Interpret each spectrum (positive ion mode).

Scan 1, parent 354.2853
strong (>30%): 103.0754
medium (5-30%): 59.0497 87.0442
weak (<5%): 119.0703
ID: C17H40NO6+; most likely C17H36O6 as [M+NH4]+. No structure assigned. Likely class: Organooxygen compounds. Observed at 343 s.
Peaks: 119.0703: C5H11O3+; 103.0754: C5H11O2+; 87.0442: C4H7O2+; 59.0497: C3H7O+
Possible structures for C17H36O6 [M+NH4]+ (probability): CCCCOCCOCCOCOCCOCCOCCCC 42%; something else 58%

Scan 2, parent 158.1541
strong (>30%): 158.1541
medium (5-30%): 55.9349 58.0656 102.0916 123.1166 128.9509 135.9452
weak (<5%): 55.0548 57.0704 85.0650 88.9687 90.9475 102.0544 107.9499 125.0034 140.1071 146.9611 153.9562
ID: C9H20NO+; most likely C9H19NO as [M+H]+. No structure assigned. Observed at 351 s.
Peaks: 158.1541: precursor; 123.1166: C9H15+; 102.0916: C5H12NO+; 85.0650: C5H9O+; 58.0656: C3H8N+; 57.0704: C4H9+; 55.0548: C4H7+
Possible structures for C9H19NO [M+H]+ (probability): 2,2,6,6-Tetramethyl-4-piperidinol, CC1(C)CC(O)CC(C)(C)N1 49%; 6-ethyl-2,2-dimethylpiperidin-4-ol, CCC1CC(O)CC(C)(C)N1 7%; 2,2,4,6-tetramethylpiperidin-4-ol, CC1CC(C)(O)CC(C)(C)N1 4%; something else 40%

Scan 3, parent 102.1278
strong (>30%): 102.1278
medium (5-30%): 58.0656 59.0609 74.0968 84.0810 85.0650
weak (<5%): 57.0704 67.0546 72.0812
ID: C6H16N+; most likely C6H15N as [M+H]+. No structure assigned. Observed at 388 s.
Peaks: 102.1278: precursor; 74.0968: C4H12N+; 72.0812: C4H10N+; 58.0656: C3H8N+; 57.0704: C4H9+
Possible structures for C6H15N [M+H]+ (probability): Triethylamine, CCN(CC)CC 35%; N,N-dimethylbutylamine, CCCCN(C)C 4%; hexylamine, CCCCCCN 3%; something else 58%

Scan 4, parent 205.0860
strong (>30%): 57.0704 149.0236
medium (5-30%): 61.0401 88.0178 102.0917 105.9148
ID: The ion is C12H13O3+. Observed at 404 s.
Peaks: 149.0236: C8H5O3+; 57.0704: C4H9+
Possible structures for C12H14O4 [M+H-H2O]+ (probability): Diethyl phthalate, CCOC(=O)c1ccccc1C(=O)OCC 30%; Monobutyl phthalate, CCCCOC(=O)c1ccccc1C(=O)O 8%; something else 62%

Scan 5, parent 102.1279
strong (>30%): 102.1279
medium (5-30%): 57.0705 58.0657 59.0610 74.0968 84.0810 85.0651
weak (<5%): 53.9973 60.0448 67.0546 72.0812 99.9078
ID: C6H16N+; most likely C6H15N as [M+H]+. No structure assigned. Observed at 454 s.
Peaks: 102.1279: precursor; 74.0968: C4H12N+; 72.0812: C4H10N+; 58.0657: C3H8N+; 57.0705: C4H9+
Possible structures for C6H15N [M+H]+ (probability): Triethylamine, CCN(CC)CC 49%; N,N-dimethylbutylamine, CCCCN(C)C 4%; hexylamine, CCCCCCN 3%; something else 44%

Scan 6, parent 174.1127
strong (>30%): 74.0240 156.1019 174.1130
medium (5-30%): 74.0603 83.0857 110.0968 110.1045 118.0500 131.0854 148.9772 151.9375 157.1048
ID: C8H16NO3+; most likely C8H15NO3 as [M+H]+. No structure assigned. Observed at 463 s.
Peaks: 174.1130: precursor; 156.1019: C8H14NO2+; 118.0500: C4H8NO3+; 110.0968: C7H12N+; 83.0857: C6H11+; 74.0603: C3H8NO+; 74.0240: C2H4NO2+

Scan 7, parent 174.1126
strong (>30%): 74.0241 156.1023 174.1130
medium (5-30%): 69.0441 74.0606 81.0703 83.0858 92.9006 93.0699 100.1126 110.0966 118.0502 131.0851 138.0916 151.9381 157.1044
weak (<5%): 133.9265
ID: C8H16NO3+; most likely C8H15NO3 as [M+H]+. No structure assigned. Observed at 498 s.
Peaks: 174.1130: precursor; 156.1023: C8H14NO2+; 138.0916: C8H12NO+; 118.0502: C4H8NO3+; 110.0966: C7H12N+; 100.1126: C6H14N+; 93.0699: C7H9+; 83.0858: C6H11+; 81.0703: C6H9+; 74.0606: C3H8NO+; 74.0241: C2H4NO2+

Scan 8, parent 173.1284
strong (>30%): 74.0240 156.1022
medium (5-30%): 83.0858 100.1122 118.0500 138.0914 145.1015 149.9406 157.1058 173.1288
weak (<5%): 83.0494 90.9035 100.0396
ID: Formula only (level 4): C8H16N2O2, [M+H]+. Observed at 533 s.
Peaks: 173.1288: precursor; 156.1022: C8H14NO2+; 138.0914: C8H12NO+; 100.1122: C6H14N+; 100.0396: C4H6NO2+; 83.0858: C6H11+; 83.0494: C5H7O+; 74.0240: C2H4NO2+

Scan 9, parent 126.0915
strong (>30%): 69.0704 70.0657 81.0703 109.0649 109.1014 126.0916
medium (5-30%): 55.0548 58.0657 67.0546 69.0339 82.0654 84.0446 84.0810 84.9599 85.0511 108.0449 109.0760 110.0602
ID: The ion is C7H12NO+. Observed at 536 s.
Peaks: 126.0916: precursor; 110.0602: C6H8NO+; 109.0649: C7H9O+; 84.0810: C5H10N+; 84.0446: C4H6NO+; 82.0654: C5H8N+; 81.0703: C6H9+; 70.0657: C4H8N+; 69.0704: C5H9+; 69.0339: C4H5O+; 67.0546: C5H7+; 58.0657: C3H8N+; 55.0548: C4H7+

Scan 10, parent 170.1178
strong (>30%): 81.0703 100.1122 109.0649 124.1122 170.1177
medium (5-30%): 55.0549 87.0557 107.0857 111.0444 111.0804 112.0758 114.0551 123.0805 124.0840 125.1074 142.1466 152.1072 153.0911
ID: The ion is C9H16NO2+. Observed at 540 s.
Peaks: 170.1177: precursor; 153.0911: C9H13O2+; 152.1072: C9H14NO+; 124.1122: C8H14N+; 123.0805: C8H11O+; 114.0551: C5H8NO2+; 112.0758: C6H10NO+; 111.0804: C7H11O+; 111.0444: C6H7O2+; 109.0649: C7H9O+; 107.0857: C8H11+; 100.1122: C6H14N+; 81.0703: C6H9+; 55.0549: C4H7+

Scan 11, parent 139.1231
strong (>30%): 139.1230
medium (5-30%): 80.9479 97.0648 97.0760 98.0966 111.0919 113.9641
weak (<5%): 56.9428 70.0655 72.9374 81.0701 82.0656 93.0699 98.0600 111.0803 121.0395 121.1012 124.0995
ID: The ion is C8H15N2+. Observed at 543 s.
Peaks: 139.1230: precursor; 111.0919: C6H11N2+; 98.0966: C6H12N+; 97.0760: C5H9N2+; 93.0699: C7H9+; 82.0656: C5H8N+; 81.0701: C6H9+; 70.0655: C4H8N+

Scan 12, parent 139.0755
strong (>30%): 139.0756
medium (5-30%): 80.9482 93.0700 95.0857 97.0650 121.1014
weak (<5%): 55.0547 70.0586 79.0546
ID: The ion is C8H11O2+. Observed at 579 s.
Peaks: 139.0756: precursor; 97.0650: C6H9O+; 95.0857: C7H11+; 93.0700: C7H9+; 79.0546: C6H7+; 55.0547: C4H7+

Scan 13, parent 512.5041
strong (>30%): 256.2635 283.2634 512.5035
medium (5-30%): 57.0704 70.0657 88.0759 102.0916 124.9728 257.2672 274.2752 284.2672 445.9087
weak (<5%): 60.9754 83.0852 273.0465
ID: The ion is C32H66NO3+. Observed at 579 s.
Peaks: 512.5035: precursor; 283.2634: C18H35O2+; 274.2752: C16H36NO2+; 256.2635: C16H34NO+; 102.0916: C5H12NO+; 88.0759: C4H10NO+; 83.0852: C6H11+; 70.0657: C4H8N+; 57.0704: C4H9+

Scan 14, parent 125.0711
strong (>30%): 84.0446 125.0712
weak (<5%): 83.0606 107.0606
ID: The ion is C6H9N2O+. Observed at 706 s.
Peaks: 125.0712: precursor; 107.0606: C6H7N2+; 84.0446: C4H6NO+; 83.0606: C4H7N2+

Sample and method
Source: Pseudomonas psychrophila
Mass spectrometer: Q Exactive
Preparation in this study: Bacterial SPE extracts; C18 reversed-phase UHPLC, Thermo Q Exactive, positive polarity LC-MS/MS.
Dose: 3 mM
Treatment: 3 mM iron added
Method: C18 RP, positive, Q Exactive
Project: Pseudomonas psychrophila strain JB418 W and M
Tags: bacteria, cheese culture
